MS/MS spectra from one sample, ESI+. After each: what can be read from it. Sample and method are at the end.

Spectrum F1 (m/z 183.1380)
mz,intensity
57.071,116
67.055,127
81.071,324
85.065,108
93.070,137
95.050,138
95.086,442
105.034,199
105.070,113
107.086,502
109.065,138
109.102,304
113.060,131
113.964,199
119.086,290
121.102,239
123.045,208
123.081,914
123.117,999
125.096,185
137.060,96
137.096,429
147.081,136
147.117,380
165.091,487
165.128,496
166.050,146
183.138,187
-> Ion C11H19O2+, likely [M+H]+ of C11H18O2; structure open. RT 11.3 min.
Fragment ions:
  57.071 = C4H9+
  67.055 = C5H7+
  81.071 = C6H9+
  85.065 = C5H9O+ (C6H10O lost)
  93.070 = C7H9+ (C4H10O2 lost)
  95.050 = C6H7O+ (C5H12O lost)
  95.086 = C7H11+ (C4H8O2 lost)
  105.070 = C8H9+ (C3H10O2 lost)
  107.086 = C8H11+ (C3H8O2 lost)
  109.065 = C7H9O+ (C4H10O lost)
  109.102 = C8H13+ (C3H6O2 lost)
  113.060 = C6H9O2+ (C5H10 lost)
  119.086 = C9H11+ (C2H8O2 lost)
  121.102 = C9H13+ (C2H6O2 lost)
  123.081 = C8H11O+ (C3H8O lost)
  123.117 = C9H15+ (C2H4O2 lost)
  125.096 = C8H13O+ (C3H6O lost)
  137.096 = C9H13O+ (C2H6O lost)
  147.117 = C11H15+ (2 H2O lost)
  165.128 = C11H17O+ (H2O lost)
  183.138 = C11H19O2+ precursor

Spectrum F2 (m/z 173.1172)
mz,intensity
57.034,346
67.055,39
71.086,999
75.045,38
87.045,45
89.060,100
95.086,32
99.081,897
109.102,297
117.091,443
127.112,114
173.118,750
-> Ion formula C9H17O3+; adduct and structure open. RT 11.3 min.
Fragment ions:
  57.034 = C3H5O+
  71.086 = C5H11+
  87.045 = C4H7O2+ (C5H10O lost)
  89.060 = C4H9O2+ (C5H8O lost)
  99.081 = C6H11O+ (C3H6O2 lost)
  109.102 = C8H13+ (CH2O2 + H2O lost)
  117.091 = C6H13O2+ (C3H4O lost)
  127.112 = C8H15O+ (CH2O2 lost)
  173.118 = C9H17O3+ precursor

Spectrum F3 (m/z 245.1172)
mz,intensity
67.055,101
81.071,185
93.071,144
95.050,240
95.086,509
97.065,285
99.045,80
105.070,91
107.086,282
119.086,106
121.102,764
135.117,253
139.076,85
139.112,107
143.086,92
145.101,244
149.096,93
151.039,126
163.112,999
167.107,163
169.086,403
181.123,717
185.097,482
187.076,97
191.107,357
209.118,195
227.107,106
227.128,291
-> Ion formula C15H17O3+; adduct and structure open. RT 11.2 min.
Fragment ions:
  67.055 = C5H7+
  81.071 = C6H9+
  93.071 = C7H9+
  95.050 = C6H7O+
  95.086 = C7H11+
  97.065 = C6H9O+
  99.045 = C5H7O2+
  105.070 = C8H9+
  107.086 = C8H11+
  119.086 = C9H11+
  121.102 = C9H13+
  139.076 = C8H11O2+
  143.086 = C11H11+
  145.101 = C11H13+
  149.096 = C10H13O+ (C5H4O2 lost)
  151.039 = C8H7O3+ (C7H10 lost)
  163.112 = C11H15O+ (C4H2O2 lost)
  169.086 = C9H13O3+ (C6H4 lost)
  185.097 = C13H13O+ (C2H4O2 lost)
  187.076 = C12H11O2+ (C3H6O lost)
  191.107 = C12H15O2+ (C3H2O lost)
  227.107 = C15H15O2+ (H2O lost)

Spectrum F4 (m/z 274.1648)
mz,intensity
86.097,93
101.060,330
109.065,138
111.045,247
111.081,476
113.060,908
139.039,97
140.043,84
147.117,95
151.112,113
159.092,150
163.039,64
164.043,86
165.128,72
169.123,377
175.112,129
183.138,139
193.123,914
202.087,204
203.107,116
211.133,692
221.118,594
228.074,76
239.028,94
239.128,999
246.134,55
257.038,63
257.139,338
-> Ion formula C13H24NO5+; adduct and structure open. RT 11.3 min.
Fragment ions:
  101.060 = C5H9O2+
  109.065 = C7H9O+
  111.045 = C6H7O2+
  111.081 = C7H11O+
  113.060 = C6H9O2+
  139.039 = C7H7O3+
  147.117 = C11H15+
  151.112 = C10H15O+
  165.128 = C11H17O+
  169.123 = C10H17O2+
  175.112 = C12H15O+ (CH9NO4 lost)
  183.138 = C11H19O2+ (C2H5NO3 lost)
  193.123 = C12H17O2+ (CH7NO3 lost)
  203.107 = C13H15O2+ (H9NO3 lost)
  211.133 = C12H19O3+ (CH5NO2 lost)
  221.118 = C13H17O3+ (2 H2O + NH3 lost)
  239.128 = C13H19O4+ (H2O + NH3 lost)
  246.134 = C11H20NO5+ (C2H4 lost)
  257.139 = C13H21O5+ (NH3 lost)

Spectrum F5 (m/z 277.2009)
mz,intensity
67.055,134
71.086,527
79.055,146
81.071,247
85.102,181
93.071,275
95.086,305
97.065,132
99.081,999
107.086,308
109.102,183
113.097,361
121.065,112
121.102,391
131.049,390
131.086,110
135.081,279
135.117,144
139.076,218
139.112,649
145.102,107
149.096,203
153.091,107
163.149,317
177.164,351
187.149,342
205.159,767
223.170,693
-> Ion C14H29O5+, likely [M+H]+ of C14H28O5; structure open. RT 11.3 min.
Fragment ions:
  67.055 = C5H7+
  71.086 = C5H11+
  79.055 = C6H7+
  81.071 = C6H9+
  85.102 = C6H13+
  93.071 = C7H9+
  95.086 = C7H11+
  97.065 = C6H9O+
  99.081 = C6H11O+
  107.086 = C8H11+
  109.102 = C8H13+
  113.097 = C7H13O+
  121.065 = C8H9O+
  121.102 = C9H13+
  131.086 = C10H11+
  135.081 = C9H11O+
  135.117 = C10H15+
  139.076 = C8H11O2+
  139.112 = C9H15O+
  145.102 = C11H13+
  149.096 = C10H13O+
  163.149 = C12H19+
  177.164 = C13H21+
  187.149 = C14H19+ (H10O5 lost)
  205.159 = C14H21O+ (H8O4 lost)
  223.170 = C14H23O2+ (3 H2O lost)

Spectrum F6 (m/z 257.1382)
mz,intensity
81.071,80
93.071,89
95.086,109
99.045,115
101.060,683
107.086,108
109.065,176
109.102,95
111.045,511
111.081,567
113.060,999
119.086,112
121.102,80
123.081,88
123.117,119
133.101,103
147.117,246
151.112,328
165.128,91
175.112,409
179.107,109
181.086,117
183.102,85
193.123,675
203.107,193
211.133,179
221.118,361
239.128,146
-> Ion formula C13H21O5+; adduct and structure open. RT 11.3 min.
Fragment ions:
  81.071 = C6H9+
  93.071 = C7H9+
  95.086 = C7H11+
  99.045 = C5H7O2+
  101.060 = C5H9O2+
  107.086 = C8H11+
  109.065 = C7H9O+
  109.102 = C8H13+
  111.045 = C6H7O2+
  111.081 = C7H11O+
  113.060 = C6H9O2+
  119.086 = C9H11+
  121.102 = C9H13+
  123.081 = C8H11O+
  123.117 = C9H15+
  133.101 = C10H13+
  147.117 = C11H15+
  151.112 = C10H15O+
  165.128 = C11H17O+ (C2H4O4 lost)
  175.112 = C12H15O+ (CH6O4 lost)
  179.107 = C11H15O2+ (C2H6O3 lost)
  181.086 = C10H13O3+ (C3H8O2 lost)
  183.102 = C10H15O3+ (C3H6O2 lost)
  193.123 = C12H17O2+ (CH2O2 + H2O lost)
  203.107 = C13H15O2+ (3 H2O lost)
  211.133 = C12H19O3+ (CH2O2 lost)
  221.118 = C13H17O3+ (2 H2O lost)
  239.128 = C13H19O4+ (H2O lost)

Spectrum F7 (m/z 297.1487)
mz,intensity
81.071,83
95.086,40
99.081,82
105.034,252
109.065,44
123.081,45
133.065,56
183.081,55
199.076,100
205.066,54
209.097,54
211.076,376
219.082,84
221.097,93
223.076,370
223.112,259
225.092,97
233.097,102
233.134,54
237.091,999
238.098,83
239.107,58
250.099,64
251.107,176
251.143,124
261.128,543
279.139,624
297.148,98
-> Ion formula C19H21O3+; adduct and structure open. RT 11.3 min.
Fragment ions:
  81.071 = C6H9+
  95.086 = C7H11+
  99.081 = C6H11O+
  105.034 = C7H5O+
  109.065 = C7H9O+
  123.081 = C8H11O+
  133.065 = C9H9O+
  183.081 = C13H11O+
  199.076 = C13H11O2+ (C6H10O lost)
  209.097 = C15H13O+ (C4H8O2 lost)
  211.076 = C14H11O2+ (C5H10O lost)
  219.082 = C16H11O+ (C3H10O2 lost)
  221.097 = C16H13O+ (C3H8O2 lost)
  223.076 = C15H11O2+ (C4H10O lost)
  223.112 = C16H15O+ (C3H6O2 lost)
  225.092 = C15H13O2+ (C4H8O lost)
  233.097 = C17H13O+ (C2H8O2 lost)
  233.134 = C18H17+ (CH2O2 + H2O lost)
  237.091 = C16H13O2+ (C3H8O lost)
  239.107 = C16H15O2+ (C3H6O lost)
  251.107 = C17H15O2+ (C2H6O lost)
  251.143 = C18H19O+ (CH2O2 lost)
  261.128 = C19H17O+ (2 H2O lost)
  279.139 = C19H19O2+ (H2O lost)
  297.148 = C19H21O3+ precursor

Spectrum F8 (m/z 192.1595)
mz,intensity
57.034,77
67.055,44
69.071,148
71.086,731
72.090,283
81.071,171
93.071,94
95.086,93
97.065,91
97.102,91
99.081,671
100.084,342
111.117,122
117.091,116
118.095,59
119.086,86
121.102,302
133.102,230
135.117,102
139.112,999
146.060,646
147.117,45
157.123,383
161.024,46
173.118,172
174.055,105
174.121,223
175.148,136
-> Ion C9H22NO3+, likely [M+NH4]+ of C9H18O3; structure open. RT 11.3 min.
Fragment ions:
  57.034 = C3H5O+
  67.055 = C5H7+
  69.071 = C5H9+
  71.086 = C5H11+
  81.071 = C6H9+
  93.071 = C7H9+ (C2H13NO3 lost)
  95.086 = C7H11+ (C2H11NO3 lost)
  97.065 = C6H9O+ (C3H13NO2 lost)
  97.102 = C7H13+ (C2H9NO3 lost)
  99.081 = C6H11O+ (C3H11NO2 lost)
  111.117 = C8H15+ (CH7NO3 lost)
  117.091 = C6H13O2+ (C3H9NO lost)
  121.102 = C9H13+ (H9NO3 lost)
  139.112 = C9H15O+ (2 H2O + NH3 lost)
  157.123 = C9H17O2+ (H2O + NH3 lost)

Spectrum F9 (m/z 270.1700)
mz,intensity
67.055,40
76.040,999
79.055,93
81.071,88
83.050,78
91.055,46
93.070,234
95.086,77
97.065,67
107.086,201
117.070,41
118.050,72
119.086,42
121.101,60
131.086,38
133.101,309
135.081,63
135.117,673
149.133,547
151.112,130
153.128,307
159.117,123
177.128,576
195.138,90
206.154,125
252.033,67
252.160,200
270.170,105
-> Ion C14H24NO4+, likely [M+H]+ of C14H23NO4; structure open. Likely class: Carboxylic acids and derivatives. RT 11.3 min.
Fragment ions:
  76.040 = C2H6NO2+
  79.055 = C6H7+
  81.071 = C6H9+
  83.050 = C5H7O+
  91.055 = C7H7+
  93.070 = C7H9+
  95.086 = C7H11+
  97.065 = C6H9O+
  107.086 = C8H11+
  117.070 = C9H9+
  118.050 = C4H8NO3+
  119.086 = C9H11+
  121.101 = C9H13+
  133.101 = C10H13+
  135.081 = C9H11O+
  135.117 = C10H15+
  149.133 = C11H17+
  151.112 = C10H15O+
  153.128 = C10H17O+
  159.117 = C12H15+
  177.128 = C12H17O+ (C2H7NO3 lost)
  195.138 = C12H19O2+ (C2H5NO2 lost)
  206.154 = C13H20NO+ (CH2O2 + H2O lost)
  252.160 = C14H22NO3+ (H2O lost)
  270.170 = C14H24NO4+ precursor
Chance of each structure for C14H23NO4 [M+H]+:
  CCCCCC1C(=O)CCC1CC(=O)NCC(=O)O (in silico) 12%
  not listed 88%

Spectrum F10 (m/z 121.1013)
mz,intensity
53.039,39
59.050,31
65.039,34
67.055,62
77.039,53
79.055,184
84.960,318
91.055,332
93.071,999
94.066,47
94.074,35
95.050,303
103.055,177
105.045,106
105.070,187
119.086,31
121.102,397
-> Ion formula C9H13+; adduct and structure open. RT 11.2 min.
Fragment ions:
  67.055 = C5H7+ (C4H6 lost)
  77.039 = C6H5+ (C3H8 lost)
  79.055 = C6H7+ (C3H6 lost)
  91.055 = C7H7+ (C2H6 lost)
  93.071 = C7H9+ (C2H4 lost)
  105.070 = C8H9+ (CH4 lost)
  121.102 = C9H13+ precursor
Chance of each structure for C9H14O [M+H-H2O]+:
  2-methylocta-3,5,7-trien-2-ol, C=CC=CC=CC(C)(C)O 13%
  nona-3,5,7-trien-2-ol, CC=CC=CC=CC(C)O 9%
  2,6-dimethylhept-5-en-3-yn-2-ol, CC(C)=CC#CC(C)(C)O 4%
  not listed 74%

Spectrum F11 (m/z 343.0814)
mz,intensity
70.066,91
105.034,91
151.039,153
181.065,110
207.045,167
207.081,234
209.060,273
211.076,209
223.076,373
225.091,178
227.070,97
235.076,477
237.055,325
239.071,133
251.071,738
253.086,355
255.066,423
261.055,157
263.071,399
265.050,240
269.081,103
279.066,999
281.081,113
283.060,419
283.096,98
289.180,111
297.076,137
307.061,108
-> Ion formula C18H15O7+; adduct and structure open. RT 11.3 min.
Fragment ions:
  105.034 = C7H5O+
  151.039 = C8H7O3+
  181.065 = C13H9O+
  207.081 = C15H11O+
  209.060 = C14H9O2+
  211.076 = C14H11O2+
  223.076 = C15H11O2+
  225.091 = C15H13O2+
  227.070 = C14H11O3+
  235.076 = C16H11O2+
  237.055 = C15H9O3+
  239.071 = C15H11O3+
  251.071 = C16H11O3+ (C2H4O4 lost)
  253.086 = C16H13O3+ (C2H2O4 lost)
  255.066 = C15H11O4+ (C3H4O3 lost)
  261.055 = C17H9O3+ (CH6O4 lost)
  263.071 = C17H11O3+ (CH4O4 lost)
  265.050 = C16H9O4+ (C2H6O3 lost)
  269.081 = C16H13O4+ (C2H2O3 lost)
  279.066 = C17H11O4+ (CH2O2 + H2O lost)
  281.081 = C17H13O4+ (CH2O3 lost)
  283.060 = C16H11O5+ (C2H4O2 lost)
  297.076 = C17H13O5+ (CH2O2 lost)
  307.061 = C18H11O5+ (2 H2O lost)

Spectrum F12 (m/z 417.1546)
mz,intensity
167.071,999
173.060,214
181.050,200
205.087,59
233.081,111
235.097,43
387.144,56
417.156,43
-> Ion formula C22H25O8+; adduct and structure open. Likely class: Furanoid lignans. RT 11.3 min.
Fragment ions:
  167.071 = C9H11O3+
  173.060 = C11H9O2+
  181.050 = C9H9O4+
  205.087 = C12H13O3+
  233.081 = C13H13O4+
  235.097 = C13H15O4+
  387.144 = C21H23O7+ (CH2O lost)
  417.156 = C22H25O8+ precursor
Chance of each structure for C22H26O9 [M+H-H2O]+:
  Ciwujiatone, COc1cc(C(=O)C2COC(c3cc(OC)c(O)c(OC)c3)C2CO)cc(OC)c1O 34%
  not listed 66%

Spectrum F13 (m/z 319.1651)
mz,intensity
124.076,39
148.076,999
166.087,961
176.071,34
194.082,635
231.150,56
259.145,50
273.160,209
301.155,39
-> Ion C17H23N2O4+, likely [M+H]+ of C17H22N2O4; structure open. RT 11.2 min.
Fragment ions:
  148.076 = C9H10NO+
  166.087 = C9H12NO2+
  194.082 = C10H12NO3+
  231.150 = C14H19N2O+ (C3H4O3 lost)
  259.145 = C15H19N2O2+ (C2H4O2 lost)
  273.160 = C16H21N2O2+ (CH2O2 lost)

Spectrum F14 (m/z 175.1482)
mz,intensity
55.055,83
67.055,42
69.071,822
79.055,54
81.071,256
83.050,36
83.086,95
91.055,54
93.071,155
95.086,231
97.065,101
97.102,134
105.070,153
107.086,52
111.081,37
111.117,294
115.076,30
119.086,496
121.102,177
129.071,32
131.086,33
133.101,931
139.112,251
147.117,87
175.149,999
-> Ion formula C13H19+; adduct and structure open. RT 11.3 min.
Fragment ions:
  55.055 = C4H7+
  67.055 = C5H7+
  69.071 = C5H9+
  79.055 = C6H7+ (C7H12 lost)
  81.071 = C6H9+ (C7H10 lost)
  83.086 = C6H11+ (C7H8 lost)
  91.055 = C7H7+ (C6H12 lost)
  93.071 = C7H9+ (C6H10 lost)
  95.086 = C7H11+ (C6H8 lost)
  97.102 = C7H13+ (C6H6 lost)
  105.070 = C8H9+ (C5H10 lost)
  107.086 = C8H11+ (C5H8 lost)
  111.117 = C8H15+ (C5H4 lost)
  119.086 = C9H11+ (C4H8 lost)
  121.102 = C9H13+ (C4H6 lost)
  133.101 = C10H13+ (C3H6 lost)
  147.117 = C11H15+ (C2H4 lost)
  175.149 = C13H19+ precursor

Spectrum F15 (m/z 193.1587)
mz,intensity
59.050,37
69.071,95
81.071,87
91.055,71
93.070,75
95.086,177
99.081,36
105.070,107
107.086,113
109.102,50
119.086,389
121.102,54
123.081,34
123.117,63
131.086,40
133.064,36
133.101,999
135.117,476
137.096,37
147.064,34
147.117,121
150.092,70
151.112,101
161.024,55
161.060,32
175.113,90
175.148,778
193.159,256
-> Ion formula C13H21O+; adduct and structure open. RT 11.3 min.
Fragment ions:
  69.071 = C5H9+
  81.071 = C6H9+
  91.055 = C7H7+
  93.070 = C7H9+
  95.086 = C7H11+ (C6H10O lost)
  105.070 = C8H9+ (C5H12O lost)
  107.086 = C8H11+ (C5H10O lost)
  109.102 = C8H13+ (C5H8O lost)
  119.086 = C9H11+ (C4H10O lost)
  121.102 = C9H13+ (C4H8O lost)
  123.117 = C9H15+ (C4H6O lost)
  131.086 = C10H11+ (C3H10O lost)
  133.101 = C10H13+ (C3H8O lost)
  135.117 = C10H15+ (C3H6O lost)
  147.117 = C11H15+ (C2H6O lost)
  151.112 = C10H15O+ (C3H6 lost)
  175.148 = C13H19+ (H2O lost)
  193.159 = C13H21O+ precursor

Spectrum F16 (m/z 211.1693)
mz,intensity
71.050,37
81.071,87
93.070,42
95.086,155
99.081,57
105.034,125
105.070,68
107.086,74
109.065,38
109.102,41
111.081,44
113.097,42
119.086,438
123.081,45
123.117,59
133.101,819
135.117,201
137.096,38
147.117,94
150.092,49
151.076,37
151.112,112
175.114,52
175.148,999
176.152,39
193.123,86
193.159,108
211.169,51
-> Ion C13H23O2+, likely [M+H]+ of C13H22O2; structure open. RT 11.3 min.
Fragment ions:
  81.071 = C6H9+
  93.070 = C7H9+
  95.086 = C7H11+
  99.081 = C6H11O+
  105.070 = C8H9+
  107.086 = C8H11+
  109.102 = C8H13+
  111.081 = C7H11O+
  113.097 = C7H13O+ (C6H10O lost)
  123.081 = C8H11O+ (C5H12O lost)
  123.117 = C9H15+ (C4H8O2 lost)
  133.101 = C10H13+ (C3H10O2 lost)
  135.117 = C10H15+ (C3H8O2 lost)
  147.117 = C11H15+ (C2H8O2 lost)
  151.112 = C10H15O+ (C3H8O lost)
  175.148 = C13H19+ (2 H2O lost)
  193.159 = C13H21O+ (H2O lost)
  211.169 = C13H23O2+ precursor

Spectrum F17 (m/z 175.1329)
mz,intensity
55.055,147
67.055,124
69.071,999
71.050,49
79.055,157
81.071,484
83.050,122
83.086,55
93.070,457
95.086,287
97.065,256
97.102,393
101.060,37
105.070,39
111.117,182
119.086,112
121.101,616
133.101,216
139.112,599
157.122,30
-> Ion C9H19O3+, likely [M+H]+ of C9H18O3; structure open. RT 11.3 min.
Fragment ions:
  55.055 = C4H7+
  67.055 = C5H7+
  69.071 = C5H9+
  71.050 = C4H7O+
  79.055 = C6H7+ (C3H12O3 lost)
  81.071 = C6H9+ (C3H10O3 lost)
  83.050 = C5H7O+ (C4H12O2 lost)
  83.086 = C6H11+ (C3H8O3 lost)
  93.070 = C7H9+ (C2H10O3 lost)
  95.086 = C7H11+ (C2H8O3 lost)
  97.065 = C6H9O+ (C3H10O2 lost)
  97.102 = C7H13+ (C2H6O3 lost)
  111.117 = C8H15+ (CH2O2 + H2O lost)
  121.101 = C9H13+ (3 H2O lost)
  139.112 = C9H15O+ (2 H2O lost)
Chance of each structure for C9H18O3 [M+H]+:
  9-Hydroxynonanoic acid, O=C(O)CCCCCCCCO 11%
  Nonanoic acid, 3-hydroxy-, (S)-, CCCCCCC(O)CC(=O)O 4%
  not listed 85%

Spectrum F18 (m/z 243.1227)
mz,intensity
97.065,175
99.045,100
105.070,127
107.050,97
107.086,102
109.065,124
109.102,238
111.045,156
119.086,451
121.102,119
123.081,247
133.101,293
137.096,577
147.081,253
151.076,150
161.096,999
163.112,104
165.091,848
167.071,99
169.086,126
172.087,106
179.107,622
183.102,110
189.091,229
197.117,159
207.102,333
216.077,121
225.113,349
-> Ion C12H19O5+, likely [M+H]+ of C12H18O5; structure open. RT 11.3 min.
Fragment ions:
  97.065 = C6H9O+
  99.045 = C5H7O2+
  105.070 = C8H9+
  107.050 = C7H7O+
  107.086 = C8H11+
  109.065 = C7H9O+
  109.102 = C8H13+
  111.045 = C6H7O2+
  119.086 = C9H11+
  121.102 = C9H13+
  123.081 = C8H11O+
  133.101 = C10H13+
  137.096 = C9H13O+
  147.081 = C10H11O+ (C2H8O4 lost)
  151.076 = C9H11O2+ (C3H8O3 lost)
  161.096 = C11H13O+ (CH6O4 lost)
  163.112 = C11H15O+ (CH4O4 lost)
  165.091 = C10H13O2+ (C2H6O3 lost)
  167.071 = C9H11O3+ (C3H8O2 lost)
  169.086 = C9H13O3+ (C3H6O2 lost)
  179.107 = C11H15O2+ (CH2O2 + H2O lost)
  183.102 = C10H15O3+ (C2H4O2 lost)
  189.091 = C12H13O2+ (3 H2O lost)
  207.102 = C12H15O3+ (2 H2O lost)
  225.113 = C12H17O4+ (H2O lost)

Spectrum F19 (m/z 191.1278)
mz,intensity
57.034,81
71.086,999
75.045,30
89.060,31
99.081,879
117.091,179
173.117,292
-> Ion C9H19O4+, likely [M+H]+ of C9H18O4; structure open. RT 11.3 min.
Fragment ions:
  57.034 = C3H5O+
  71.086 = C5H11+
  99.081 = C6H11O+ (C3H8O3 lost)
  117.091 = C6H13O2+ (C3H6O2 lost)
  173.117 = C9H17O3+ (H2O lost)
Chance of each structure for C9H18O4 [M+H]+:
  [(2R)-2,3-dihydroxypropyl] hexanoate, CCCCCC(=O)OCC(O)CO 49%
  not listed 51%

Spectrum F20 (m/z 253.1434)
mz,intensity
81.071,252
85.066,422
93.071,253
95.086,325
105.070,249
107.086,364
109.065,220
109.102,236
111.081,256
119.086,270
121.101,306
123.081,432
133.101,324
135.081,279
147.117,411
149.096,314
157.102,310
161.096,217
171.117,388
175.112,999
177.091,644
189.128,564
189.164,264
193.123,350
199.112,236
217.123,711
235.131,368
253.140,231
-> Ion C14H21O4+, likely [M+H]+ of C14H20O4; structure open. RT 11.3 min.
Fragment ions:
  81.071 = C6H9+
  85.066 = C5H9O+
  93.071 = C7H9+
  95.086 = C7H11+
  105.070 = C8H9+
  107.086 = C8H11+
  109.065 = C7H9O+
  109.102 = C8H13+
  111.081 = C7H11O+
  119.086 = C9H11+
  121.101 = C9H13+
  123.081 = C8H11O+
  133.101 = C10H13+
  135.081 = C9H11O+
  147.117 = C11H15+
  149.096 = C10H13O+
  157.102 = C12H13+ (C2H8O4 lost)
  161.096 = C11H13O+ (C3H8O3 lost)
  171.117 = C13H15+ (CH6O4 lost)
  175.112 = C12H15O+ (C2H6O3 lost)
  177.091 = C11H13O2+ (C3H8O2 lost)
  189.128 = C13H17O+ (CH2O2 + H2O lost)
  193.123 = C12H17O2+ (C2H4O2 lost)
  199.112 = C14H15O+ (3 H2O lost)
  217.123 = C14H17O2+ (2 H2O lost)
Chance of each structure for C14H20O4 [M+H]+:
  CC1CCC2CC(=O)OC3OC4(C)CCC1C23O4 11%
  CC(=O)CCCC1(C)OC1C1CC(C)=CC(=O)O1 (in silico) 4%
  not listed 85%

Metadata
Organism: Mus musculus
MS platform: Q-Exactive
Study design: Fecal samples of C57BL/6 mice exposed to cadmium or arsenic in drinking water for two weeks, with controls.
Run details: medium: drinking water; material: feces; time: 2 weeks exposure; method: nanoLC Q-Exactive positive DDA; strain: C57BL/6
Study: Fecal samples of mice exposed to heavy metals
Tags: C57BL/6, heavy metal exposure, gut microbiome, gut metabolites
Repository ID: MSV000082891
